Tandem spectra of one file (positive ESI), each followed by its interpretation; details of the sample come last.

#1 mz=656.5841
intense (over 30%)	656.578 [C39H78NO6+ precursor] 383.313
moderate (10 to 30%)	495.432 439.378 [C27H51O4+] 467.409 [C29H55O4+ (C10H23NO2 lost)] 411.348 [C25H47O4+]
faint (up to 10%)	591.370 309.045 523.470 [C33H63O4+ (C6H15NO2 lost)] 195.040 621.423 551.508 116.971 411.365 239.236 [C16H31O+] 549.283 299.026 183.175 [C12H23O+] 281.012 99.089 579.329 71.088 109.109 152.990 591.395 224.949 654.509
Annotation: Precursor ion composition C39H78NO6+; no structure assigned. RT 8.7 min.

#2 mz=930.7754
intense (over 30%)	930.777 [C57H104NO8+ precursor] 631.493 [C39H67O6+]
moderate (10 to 30%)	603.533 [C39H71O4+] 629.477 [C39H65O6+]
faint (up to 10%)	633.510 [C39H69O6+] 913.750 [C57H101O8+ (NH3 lost)] 293.212 [C18H29O3+] 895.742 [C57H99O7+ (H2O + NH3 lost)] 577.517 [C37H69O4+] 879.732 575.496 895.779 613.495 601.516 613.474 551.498 627.509 904.756 639.493 633.584 877.718 339.290
Annotation: Tentative composition C57H104NO8+. RT 9.1 min.

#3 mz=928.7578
intense (over 30%)	928.755 [C57H102NO8+ precursor]
moderate (10 to 30%)	629.480 [C39H65O6+] 601.517 [C39H69O4+] 631.495 [C39H67O6+]
faint (up to 10%)	575.502 [C37H67O4+] 893.716 911.730 [C57H99O8+ (NH3 lost)] 293.209 875.699 195.036 910.745 [C57H100NO7+ (H2O lost)] 655.491 [C41H67O6+] 911.794 613.497 629.552 [C41H73O4+] 631.536 [C40H71O5+] 599.499 631.568 [C41H75O4+] 734.569 475.336 [C36H43+] 627.464 [C39H63O6+] 613.471 [C35H65O8+] 275.206 301.220 925.856 600.496 578.522 630.474 925.770
Annotation: Likely formula C57H98O8 ([M+NH4]+, ion C57H102NO8+). Class: Glycerolipids. RT 8.8 min.

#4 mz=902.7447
intense (over 30%)	902.737 [C55H100NO8+ precursor] 629.476 [C39H65O6+] 605.474 603.531 575.501 [C37H67O4+]
moderate (10 to 30%)	885.715 [C55H97O8+ (NH3 lost)] 293.211 [C18H29O3+]
faint (up to 10%)	601.519 [C39H69O4+] 605.542 631.493 867.704 603.461 [C37H63O6+] 602.521 604.537 573.483 885.796
Annotation: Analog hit: TG 52:5 | [M+NH4]+ | delta +31.9898 | +O2. So [M+NH4]+ of C55H96O8. Suggests two more oxygens. Treat the relationship as a lead only. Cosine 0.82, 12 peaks. RT 8.7 min.

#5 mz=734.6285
intense (over 30%)	734.625 [C45H84NO6+ precursor]
moderate (10 to 30%)	601.518 [C39H69O4+ (C6H15NO2 lost)] 437.367 [C27H49O4+] 435.350 [C27H47O4+] 184.074 [C9H12O4+•]
faint (up to 10%)	629.555 461.360 407.315 [C25H43O4+] 439.377 [C27H51O4+] 717.601 [C45H81O6+ (NH3 lost)] 398.394 [C29H50+•] 575.505 [C37H67O4+ (C8H17NO2 lost)] 547.470 [C35H63O4+ (C10H21NO2 lost)] 716.620 [C45H82NO5+ (H2O lost)] 489.389 409.334 [C25H45O4+] 397.381 [C29H49+] 575.495 [C36H65NO4+•] 573.484 609.263 308.291 519.440 [C33H59O4+] 265.253 [C18H33O+] 261.249 356.983 189.163 [C14H21+] 328.328 717.575 261.216 517.437 463.372 369.354 [C27H45+] 337.238 [C20H33O4+] 120.994 243.206 205.123
Annotation: Level 4: C45H84NO6+. RT 9.0 min.

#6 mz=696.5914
intense (over 30%)	369.352 [C27H45+] 696.594 [C45H78NO4+ precursor]
moderate (10 to 30%)	581.538 311.221 [C18H31O4+]
faint (up to 10%)	293.210 [C18H29O3+] 679.563 [C45H75O4+ (NH3 lost)] 161.132 [C12H17+] 147.116 [C11H15+] 579.530 257.228 189.166 259.244 135.118 165.160 207.208 217.196
Annotation: Likely formula C45H74O4 ([M+NH4]+, ion C45H78NO4+). Class: Steroids and steroid derivatives. RT 9.3 min.

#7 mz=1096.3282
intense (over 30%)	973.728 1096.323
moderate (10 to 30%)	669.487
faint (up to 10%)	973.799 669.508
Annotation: No annotation. RT 9.9 min.

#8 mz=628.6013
intense (over 30%)	628.599 [C42H78NO2+ precursor]
moderate (10 to 30%)	264.270 [C18H34N+] 262.254 [C18H32N+] 610.589 [C42H76NO+ (H2O lost)]
faint (up to 10%)	282.285 280.264 [C18H34NO+] 252.269 [C17H34N+] 626.624 598.579 250.249 262.275 626.594
Annotation: Fragments are those of a ceramide. Mass fits Cer 42:3;O2, C42H79NO3, as [M+H-H2O]+. Only the total of carbons and double bonds is known. RT 10.1 min.

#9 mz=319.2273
intense (over 30%)	319.226 [C20H31O3+ precursor] 301.216 [C20H29O2+ (H2O lost)]
moderate (10 to 30%)	143.085 [C11H11+ (C9H20O3 lost)] 255.210 [C19H27+ (CH2O2 + H2O lost)] 199.110 241.198 189.164 [C14H21+ (C6H10O3 lost)]
faint (up to 10%)	117.069 [C9H9+] 133.103 [C10H13+ (C10H18O3 lost)] 119.089 79.056 191.143 [C13H19O+ (C7H12O2 lost)] 105.070 [C8H9+] 283.204 181.107 265.192 217.160 [C15H21O+ (C5H10O2 lost)] 255.175 [C18H23O+ (C2H8O2 lost)] 131.086 [C10H11+ (C10H20O3 lost)] 107.049 [C7H7O+] 91.053 [C7H7+] 265.208 93.070 [C7H9+] 187.113 [C13H15O+ (C7H16O2 lost)] 129.071 [C10H9+ (C10H22O3 lost)] 169.107 165.093 151.151 189.089 185.128 81.070 [C6H9+] 161.099 157.102 [C12H13+ (C8H18O3 lost)] 145.098 227.141 121.105
Annotation: The ion is C20H31O3+. RT 8.5 min.

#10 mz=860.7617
intense (over 30%)	860.749
moderate (10 to 30%)	549.486 [C35H65O4+] 601.519 [C39H69O4+]
faint (up to 10%)	563.502 [C36H67O4+] 575.500 561.484 843.715 587.501 [C38H67O4+] 603.536 [C39H71O4+] 573.481 577.518 [C37H69O4+] 556.502 547.471 [C35H63O4+] 843.754 561.450 [C35H61O5+] 587.454 184.077 [C12H10NO+] 800.585 800.672 845.656 800.411 782.553 562.490 842.724 825.731 604.545 313.264 600.495
Annotation: Likely formula C54H98O6 ([M+NH4]+, ion C54H102NO6+). Class: Glycerolipids. RT 9.6 min.

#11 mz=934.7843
intense (over 30%)	934.789 [C60H104NO6+ precursor] 601.518 [C39H69O4+] 599.504 [C39H67O4+] 630.618 [C42H80NO2+] 603.533 [C39H71O4+]
moderate (10 to 30%)	575.506 [C37H67O4+] 625.518 [C41H69O4+] 881.758 [C57H101O6+ (C3H3N lost)] 613.517 [C40H69O4+] 916.836 264.268 [C18H34N+]
faint (up to 10%)	263.236 [C18H31O+] 549.485 339.290 [C21H39O3+] 612.606 627.534 [C41H71O4+] 863.747 [C57H99O5+ (C3H5NO lost)] 597.478 337.274 [C21H37O3+] 265.254 [C18H33O+] 577.521 [C37H69O4+] 898.771 [C60H100NO4+ (2 H2O lost)] 613.555 [C41H73O3+] 319.266 261.222 916.871 916.725 553.505 289.250 282.281 247.242 121.106 597.611 271.247 527.477
Annotation: The ion is C60H104NO6+. Class: Glycerolipids. RT 10.3 min.

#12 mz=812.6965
intense (over 30%)	794.688 [C48H92NO7+ (H2O lost)] 632.634 [C42H82NO2+ (C6H12O6 lost)] 812.695 [C48H94NO8+ precursor]
moderate (10 to 30%)	264.269 [C18H34N+] 614.620
faint (up to 10%)	650.644 [C42H84NO3+ (C6H10O5 lost)] 282.280 184.075 616.637
Annotation: The ion is C48H94NO8+. Class: Sphingolipids. RT 8.4 min.

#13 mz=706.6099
intense (over 30%)	706.611 [C47H80NO3+ precursor] 369.352 [C27H45+] 367.337 [C27H43+]
moderate (10 to 30%)	385.352
faint (up to 10%)	689.574 303.234 [C20H31O2+] 259.245 159.117 [C12H15+] 161.132 [C12H17+] 147.117 [C11H15+] 671.586 608.497 213.164 [C16H21+] 187.148 368.216 321.240 247.245 135.117 233.233 133.106 175.159 257.232 255.211 243.209 203.180
Annotation: [M+NH4]+ of CE 20:4;O, C47H76O3. RT 9.8 min.

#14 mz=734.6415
intense (over 30%)	734.645 [C49H84NO3+ precursor] 369.351 [C27H45+]
faint (up to 10%)	184.075 [C12H10NO+] 367.334 [C27H43+] 716.636 [C49H82NO2+ (H2O lost)] 366.213 365.213 [C24H29O3+] 671.589 385.018 383.370 [C28H47+] 356.972 369.388 437.363 413.404 714.580 175.149
Annotation: The ion is C49H84NO3+. Class: Steroids and steroid derivatives. RT 9.2 min.

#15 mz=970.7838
intense (over 30%)	970.784 [C63H104NO6+ precursor]
moderate (10 to 30%)	649.518 [C43H69O4+] 623.502 [C41H67O4+]
faint (up to 10%)	625.518 [C41H69O4+] 953.753 671.504 [C45H67O4+] 673.518 [C45H69O4+] 337.274 [C21H37O3+] 647.502 [C43H67O4+] 339.290 [C21H39O3+] 203.180 [C15H23+] 269.226 [C20H29+] 967.716 287.238 [C20H31O+] 651.536 313.253 361.274
Annotation: The ion is C63H104NO6+. Class: Glycerolipids. RT 10.1 min.

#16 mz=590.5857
intense (over 30%)	590.585 [C39H76NO2+ precursor]
moderate (10 to 30%)	250.251 236.238 [C16H30N+] 264.267
faint (up to 10%)	282.283 572.577 [C39H74NO+ (H2O lost)] 560.582 [C38H74NO+ (CH2O lost)] 264.278 254.247 [C16H32NO+] 264.287 252.271 239.235 268.282 147.079 573.398 572.629 238.254 [C16H32N+] 268.269 340.350 121.103
Annotation: Lipid: Cer 39:1;O2 (C39H77NO3, [M+H-H2O]+). Only the total of carbons and double bonds is known. RT 10.2 min.

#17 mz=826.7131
intense (over 30%)	808.702 [C49H94NO7+ (H2O lost)] 826.701 646.648 [C43H84NO2+ (C6H12O6 lost)]
moderate (10 to 30%)	264.268 [C18H34N+] 628.635
faint (up to 10%)	664.653 616.635 630.643 552.508
Annotation: Likely formula C49H95NO8 ([M+H]+, ion C49H96NO8+). Class: Sphingolipids. RT 8.6 min.

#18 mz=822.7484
intense (over 30%)	822.749 [C51H100NO6+ precursor] 549.487 [C35H65O4+]
moderate (10 to 30%)	577.520 [C37H69O4+] 523.471 [C33H63O4+] 551.500
faint (up to 10%)	521.458 [C33H61O4+] 548.471 762.635 804.551 184.073 524.486 605.542 522.460 576.509 787.666 579.528 547.473 525.478 820.111 265.248
Annotation: C51H96O6, [M+NH4]+: TG 48:1 or an isomer (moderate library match). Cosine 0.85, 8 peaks. RT 9.0 min.

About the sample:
Species named by the depositors: Homo sapiens/Rattus norvegicus
Method: QTOF positive mode
Data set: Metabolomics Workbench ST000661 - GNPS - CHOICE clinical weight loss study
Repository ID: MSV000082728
